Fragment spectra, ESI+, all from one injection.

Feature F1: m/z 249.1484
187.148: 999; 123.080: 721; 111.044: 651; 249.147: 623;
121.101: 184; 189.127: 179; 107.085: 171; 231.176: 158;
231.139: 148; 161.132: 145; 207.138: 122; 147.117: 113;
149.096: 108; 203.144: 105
No annotation. Retention 8.4 min.

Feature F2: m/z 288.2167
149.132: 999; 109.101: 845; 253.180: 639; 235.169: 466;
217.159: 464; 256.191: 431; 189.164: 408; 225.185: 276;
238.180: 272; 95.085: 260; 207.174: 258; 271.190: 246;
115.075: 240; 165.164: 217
The ion is C15H30NO4+. Retention 7.9 min.
Peak formulas, by exact mass: 271.190: C15H27O4+ (NH3 lost) | 256.191: C14H26NO3+ (CH4O lost) | 253.180: C15H25O3+ (H2O + NH3 lost) | 238.180: C14H24NO2+ (CH6O2 lost) | 235.169: C15H23O2+ (2 H2O + NH3 lost) | 225.185: C14H25O2+ (CH5NO2 lost) | 217.159: C15H21O+ (H9NO3 lost) | 207.174: C14H23O+ (CH7NO3 lost) | 189.164: C14H21+ (CH9NO4 lost) | 165.164: C12H21+ | 149.132: C11H17+ | 115.075: C6H11O2+ | 109.101: C8H13+ | 95.085: C7H11+

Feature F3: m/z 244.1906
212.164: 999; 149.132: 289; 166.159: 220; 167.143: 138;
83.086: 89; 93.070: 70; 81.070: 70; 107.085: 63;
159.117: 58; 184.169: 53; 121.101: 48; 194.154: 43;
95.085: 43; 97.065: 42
C13H26NO3+; most likely C13H25NO3 as [M+H]+. No structure assigned. Retention 8.4 min.
Peak formulas, by exact mass: 212.164: C12H22NO2+ (CH4O lost) | 194.154: C12H20NO+ (CH6O2 lost) | 184.169: C11H22NO+ (C2H4O2 lost) | 167.143: C11H19O+ (C2H7NO2 lost) | 166.159: C11H20N+ (C2H6O3 lost) | 159.117: C12H15+ (CH11NO3 lost) | 149.132: C11H17+ (C2H9NO3 lost) | 121.101: C9H13+ | 107.085: C8H11+ | 97.065: C6H9O+ | 95.085: C7H11+ | 93.070: C7H9+ | 83.086: C6H11+ | 81.070: C6H9+

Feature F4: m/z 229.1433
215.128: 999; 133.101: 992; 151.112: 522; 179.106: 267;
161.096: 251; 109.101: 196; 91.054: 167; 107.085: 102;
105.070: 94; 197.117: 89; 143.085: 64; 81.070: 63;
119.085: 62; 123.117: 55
C12H21O4+; most likely C12H20O4 as [M+H]+. No structure assigned. Retention 8.0 min.
Peak formulas, by exact mass: 215.128: C11H19O4+ (CH2 lost) | 197.117: C11H17O3+ (CH4O lost) | 179.106: C11H15O2+ (CH6O2 lost) | 161.096: C11H13O+ (CH8O3 lost) | 151.112: C10H15O+ (C2H6O3 lost) | 143.085: C11H11+ (CH10O4 lost) | 133.101: C10H13+ (C2H8O4 lost) | 123.117: C9H15+ | 119.085: C9H11+ | 109.101: C8H13+ | 107.085: C8H11+ | 105.070: C8H9+ | 91.054: C7H7+ | 81.070: C6H9+

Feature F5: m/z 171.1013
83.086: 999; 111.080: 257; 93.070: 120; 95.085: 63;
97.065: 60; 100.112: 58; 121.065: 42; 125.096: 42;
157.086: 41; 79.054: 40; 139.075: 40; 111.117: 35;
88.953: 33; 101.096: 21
The ion is C9H15O3+. Retention 8.2 min.
Peak formulas, by exact mass: 157.086: C8H13O3+ (CH2 lost) | 139.075: C8H11O2+ (CH4O lost) | 125.096: C8H13O+ (CH2O2 lost) | 121.065: C8H9O+ (CH6O2 lost) | 111.080: C7H11O+ (C2H4O2 lost) | 97.065: C6H9O+ (C3H6O2 lost) | 95.085: C7H11+ (C2H4O3 lost) | 93.070: C7H9+ (C2H6O3 lost) | 83.086: C6H11+ (C3H4O3 lost) | 79.054: C6H7+ (C3H8O3 lost)

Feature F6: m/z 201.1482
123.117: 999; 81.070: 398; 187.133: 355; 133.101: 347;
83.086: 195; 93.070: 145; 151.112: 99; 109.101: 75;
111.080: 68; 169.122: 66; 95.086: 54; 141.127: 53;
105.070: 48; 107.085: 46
C11H21O3+; most likely C11H20O3 as [M+H]+. No structure assigned. Retention 8.5 min.
Candidates for C11H20O3 [M+H]+, with the chance of each: 0.43 Methyl 9-oxodecanoate, COC(=O)CCCCCCCC(C)=O | 0.05 methyl (2S,4S,6R)-2,4,6-trimethyl-7-oxoheptanoate, COC(=O)C(C)CC(C)CC(C)C=O | 0.52 none of these
Peak formulas, by exact mass: 187.133: C10H19O3+ (CH2 lost) | 169.122: C10H17O2+ (CH4O lost) | 151.112: C10H15O+ (CH6O2 lost) | 141.127: C9H17O+ (C2H4O2 lost) | 133.101: C10H13+ (CH8O3 lost) | 123.117: C9H15+ (C2H6O3 lost) | 111.080: C7H11O+ (C4H10O2 lost) | 109.101: C8H13+ (C3H8O3 lost) | 107.085: C8H11+ (C3H10O3 lost) | 105.070: C8H9+ (C3H12O3 lost) | 95.086: C7H11+ | 93.070: C7H9+ | 83.086: C6H11+ | 81.070: C6H9+

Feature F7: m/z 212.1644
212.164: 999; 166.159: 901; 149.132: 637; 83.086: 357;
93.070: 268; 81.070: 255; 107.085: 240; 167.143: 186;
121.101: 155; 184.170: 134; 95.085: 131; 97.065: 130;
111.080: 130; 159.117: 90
The ion is C12H22NO2+. Retention 8.3 min.
Peak formulas, by exact mass: 212.164: C12H22NO2+ (precursor) | 184.170: C11H22NO+ (CO lost) | 167.143: C11H19O+ (CH3NO lost) | 166.159: C11H20N+ (CH2O2 lost) | 159.117: C12H15+ (2 H2O + NH3 lost) | 149.132: C11H17+ (CH5NO2 lost) | 121.101: C9H13+ (C3H9NO2 lost) | 111.080: C7H11O+ | 107.085: C8H11+ | 97.065: C6H9O+ | 95.085: C7H11+ | 93.070: C7H9+ | 83.086: C6H11+ | 81.070: C6H9+

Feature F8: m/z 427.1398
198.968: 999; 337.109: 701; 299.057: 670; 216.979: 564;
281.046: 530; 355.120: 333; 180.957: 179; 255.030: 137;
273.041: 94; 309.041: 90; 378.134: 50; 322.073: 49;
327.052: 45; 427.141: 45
Unassigned. Retention 8.2 min.

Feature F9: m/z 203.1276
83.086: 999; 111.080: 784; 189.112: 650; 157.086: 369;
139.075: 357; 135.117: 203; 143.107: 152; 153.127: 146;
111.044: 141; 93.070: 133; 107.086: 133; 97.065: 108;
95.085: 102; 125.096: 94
C10H19O4+; most likely C10H18O4 as [M+H]+. No structure assigned. Retention 8.3 min.
Candidates for C10H18O4 [M+H]+, with the chance of each: 0.18 8-ethoxy-8-oxooctanoic acid, CCOC(=O)CCCCCCC(=O)O | 0.13 Dimethyl suberate, COC(=O)CCCCCCC(=O)OC | 0.09 Sebacic acid, O=C(O)CCCCCCCCC(=O)O | 0.08 COC(=O)CCCCCCCC(=O)O | 0.52 none of these
Peak formulas, by exact mass: 189.112: C9H17O4+ (CH2 lost) | 157.086: C8H13O3+ (C2H6O lost) | 143.107: C8H15O2+ (C2H4O2 lost) | 139.075: C8H11O2+ (C2H8O2 lost) | 125.096: C8H13O+ (C2H6O3 lost) | 111.080: C7H11O+ (C3H8O3 lost) | 111.044: C6H7O2+ (C4H12O2 lost) | 107.086: C8H11+ (C2H8O4 lost) | 97.065: C6H9O+ | 95.085: C7H11+ | 93.070: C7H9+ | 83.086: C6H11+

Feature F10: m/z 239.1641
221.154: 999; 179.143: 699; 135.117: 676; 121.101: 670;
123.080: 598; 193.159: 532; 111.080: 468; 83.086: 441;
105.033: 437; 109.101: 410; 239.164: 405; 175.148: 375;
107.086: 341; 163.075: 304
C14H23O3+; most likely C14H22O3 as [M+H]+. No structure assigned. Retention 8.4 min.
Peak formulas, by exact mass: 239.164: C14H23O3+ (precursor) | 221.154: C14H21O2+ (H2O lost) | 193.159: C13H21O+ (CH2O2 lost) | 179.143: C12H19O+ (C2H4O2 lost) | 175.148: C13H19+ (CH2O2 + H2O lost) | 135.117: C10H15+ | 123.080: C8H11O+ | 121.101: C9H13+ | 111.080: C7H11O+ | 109.101: C8H13+ | 107.086: C8H11+ | 105.033: C7H5O+ | 83.086: C6H11+

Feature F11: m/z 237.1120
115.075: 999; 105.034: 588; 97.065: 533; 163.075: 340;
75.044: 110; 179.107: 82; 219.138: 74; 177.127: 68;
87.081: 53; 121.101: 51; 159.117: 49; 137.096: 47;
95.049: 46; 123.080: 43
C13H17O4+; most likely C13H16O4 as [M+H]+. No structure assigned. Retention 8.0 min.
Peak formulas, by exact mass: 179.107: C11H15O2+ (C2H2O2 lost) | 163.075: C10H11O2+ (C3H6O2 lost) | 159.117: C12H15+ (CH2O4 lost) | 137.096: C9H13O+ | 123.080: C8H11O+ | 121.101: C9H13+ | 115.075: C6H11O2+ | 105.034: C7H5O+ | 97.065: C6H9O+ | 95.049: C6H7O+ | 87.081: C5H11O+ | 75.044: C3H7O2+

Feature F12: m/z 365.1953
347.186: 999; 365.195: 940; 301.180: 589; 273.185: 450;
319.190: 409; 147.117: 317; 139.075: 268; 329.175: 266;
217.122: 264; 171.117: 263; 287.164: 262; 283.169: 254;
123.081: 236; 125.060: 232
The ion is C20H29O6+. Retention 8.1 min.
Peak formulas, by exact mass: 365.195: C20H29O6+ (precursor) | 347.186: C20H27O5+ (H2O lost) | 329.175: C20H25O4+ (2 H2O lost) | 319.190: C19H27O4+ (CH2O2 lost) | 301.180: C19H25O3+ (CH2O2 + H2O lost) | 287.164: C18H23O3+ (C2H6O3 lost) | 283.169: C19H23O2+ (CH6O4 lost) | 273.185: C18H25O2+ (C2H4O4 lost) | 217.122: C14H17O2+ | 171.117: C13H15+ | 147.117: C11H15+ | 139.075: C8H11O2+ | 125.060: C7H9O2+ | 123.081: C8H11O+

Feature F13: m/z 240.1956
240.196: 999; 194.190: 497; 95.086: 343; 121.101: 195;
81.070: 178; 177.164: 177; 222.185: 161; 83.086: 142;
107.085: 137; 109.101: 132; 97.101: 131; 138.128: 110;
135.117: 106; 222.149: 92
The ion is C14H26NO2+. Retention 8.1 min.
Candidates, with the chance of each: 0.11 14-amino-14-oxotetradecanoic acid, NC(=O)CCCCCCCCCCCCC(=O)O as [M+H-H2O]+ (in silico) | 0.09 azacyclopentadecane-2,15-dione, O=C1CCCCCCCCCCCCC(=O)N1 as [M+H]+ | 0.05 13-cyanotridecanoic acid, N#CCCCCCCCCCCCCC(=O)O as [M+H]+ | 0.75 none of these
Peak formulas, by exact mass: 240.196: C14H26NO2+ (precursor) | 222.185: C14H24NO+ (H2O lost) | 194.190: C13H24N+ (CH2O2 lost) | 177.164: C13H21+ (CH5NO2 lost) | 138.128: C9H16N+ | 135.117: C10H15+ | 121.101: C9H13+ | 109.101: C8H13+ | 107.085: C8H11+ | 97.101: C7H13+ | 95.086: C7H11+ | 83.086: C6H11+ | 81.070: C6H9+

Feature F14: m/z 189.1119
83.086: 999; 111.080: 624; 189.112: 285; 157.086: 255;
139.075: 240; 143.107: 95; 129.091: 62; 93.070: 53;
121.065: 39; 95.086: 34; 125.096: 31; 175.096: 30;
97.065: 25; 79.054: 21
The ion is C9H17O4+. Possibly an in-source product of F9. Retention 8.3 min.
Peak formulas, by exact mass: 189.112: C9H17O4+ (precursor) | 157.086: C8H13O3+ (CH4O lost) | 143.107: C8H15O2+ (CH2O2 lost) | 139.075: C8H11O2+ (CH6O2 lost) | 129.091: C7H13O2+ (C2H4O2 lost) | 111.080: C7H11O+ (C2H6O3 lost) | 93.070: C7H9+ (C2H8O4 lost) | 83.086: C6H11+

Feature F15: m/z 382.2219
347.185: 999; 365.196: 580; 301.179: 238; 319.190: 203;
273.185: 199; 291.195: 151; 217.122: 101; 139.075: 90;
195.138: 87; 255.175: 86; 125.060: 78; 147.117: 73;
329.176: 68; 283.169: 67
C20H32NO6+; most likely C20H28O6 as [M+NH4]+. No structure assigned. Retention 8.1 min.
Peak formulas, by exact mass: 365.196: C20H29O6+ (NH3 lost) | 347.185: C20H27O5+ (H2O + NH3 lost) | 319.190: C19H27O4+ (CH5NO2 lost) | 301.179: C19H25O3+ (CH7NO3 lost) | 291.195: C18H27O3+ (C2H5NO3 lost) | 283.169: C19H23O2+ (CH9NO4 lost) | 273.185: C18H25O2+ | 255.175: C18H23O+ | 217.122: C14H17O2+ | 195.138: C12H19O2+ | 147.117: C11H15+ | 139.075: C8H11O2+ | 125.060: C7H9O2+

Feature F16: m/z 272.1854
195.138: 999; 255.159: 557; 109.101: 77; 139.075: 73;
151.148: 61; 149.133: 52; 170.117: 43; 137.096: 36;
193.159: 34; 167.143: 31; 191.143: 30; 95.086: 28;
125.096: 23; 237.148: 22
The ion is C14H26NO4+. Retention 8.5 min.
Peak formulas, by exact mass: 255.159: C14H23O4+ (NH3 lost) | 195.138: C12H19O2+ (C2H7NO2 lost) | 170.117: C9H16NO2+ | 151.148: C11H19+ | 149.133: C11H17+ | 139.075: C8H11O2+ | 109.101: C8H13+

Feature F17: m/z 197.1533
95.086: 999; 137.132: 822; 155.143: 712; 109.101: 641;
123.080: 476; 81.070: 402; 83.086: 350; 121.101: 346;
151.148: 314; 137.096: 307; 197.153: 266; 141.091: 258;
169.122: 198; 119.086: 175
The ion is C12H21O2+. Retention 7.9 min.
Peak formulas, by exact mass: 197.153: C12H21O2+ (precursor) | 169.122: C10H17O2+ (C2H4 lost) | 155.143: C10H19O+ (C2H2O lost) | 151.148: C11H19+ (CH2O2 lost) | 141.091: C8H13O2+ (C4H8 lost) | 137.132: C10H17+ (C2H4O2 lost) | 137.096: C9H13O+ (C3H8O lost) | 123.080: C8H11O+ (C4H10O lost) | 121.101: C9H13+ (C3H8O2 lost) | 119.086: C9H11+ (C3H10O2 lost) | 109.101: C8H13+ (C4H8O2 lost) | 95.086: C7H11+ | 83.086: C6H11+ | 81.070: C6H9+

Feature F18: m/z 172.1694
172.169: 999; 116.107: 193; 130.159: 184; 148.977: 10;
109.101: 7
C10H22NO+; most likely C10H21NO as [M+H]+. No structure assigned. Retention 8.5 min.
Candidates for C10H21NO [M+H]+, with the chance of each: 0.17 N,N-Dibutylacetamide, CCCCN(CCCC)C(C)=O | 0.83 none of these
Peak formulas, by exact mass: 172.169: C10H22NO+ (precursor) | 130.159: C8H20N+ (C2H2O lost) | 116.107: C6H14NO+ (C4H8 lost)

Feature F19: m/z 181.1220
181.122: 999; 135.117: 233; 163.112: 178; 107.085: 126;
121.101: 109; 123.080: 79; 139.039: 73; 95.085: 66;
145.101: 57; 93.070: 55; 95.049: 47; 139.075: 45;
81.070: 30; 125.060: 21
Dihydroactinidiolide, C11H16O2, [M+H]+, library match (level 2). SMILES C1=C2C(C)(C)CCCC2(C)OC1=O. Retention 7.9 min.
Peak formulas, by exact mass: 181.122: C11H17O2+ (precursor) | 163.112: C11H15O+ (H2O lost) | 145.101: C11H13+ (2 H2O lost) | 139.075: C8H11O2+ (C3H6 lost) | 135.117: C10H15+ (CH2O2 lost) | 125.060: C7H9O2+ (C4H8 lost) | 123.080: C8H11O+ (C3H6O lost) | 121.101: C9H13+ (C2H4O2 lost) | 107.085: C8H11+ (C3H6O2 lost) | 95.085: C7H11+ (C4H6O2 lost) | 93.070: C7H9+ (C4H8O2 lost) | 81.070: C6H9+

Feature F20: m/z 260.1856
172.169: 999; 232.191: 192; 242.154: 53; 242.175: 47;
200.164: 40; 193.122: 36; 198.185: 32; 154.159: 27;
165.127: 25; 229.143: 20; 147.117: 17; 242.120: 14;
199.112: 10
The ion is C13H26NO4+. Retention 8.5 min.
Peak formulas, by exact mass: 242.175: C13H24NO3+ (H2O lost) | 232.191: C12H26NO3+ (CO lost) | 200.164: C11H22NO2+ (C2H4O2 lost) | 172.169: C10H22NO+ (C3H4O3 lost)

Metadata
Source given for the study: environmental samples
Mass spectrometer: Q Exactive
Preparation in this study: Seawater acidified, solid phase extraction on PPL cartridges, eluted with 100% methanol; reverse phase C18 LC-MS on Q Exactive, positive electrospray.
Extract: solid phase extraction (PPL), methanol
Material: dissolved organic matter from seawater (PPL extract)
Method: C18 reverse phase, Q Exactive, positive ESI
Study: Lab ETNP 2017 and 2018
Tags: DOM, marine metabolomes
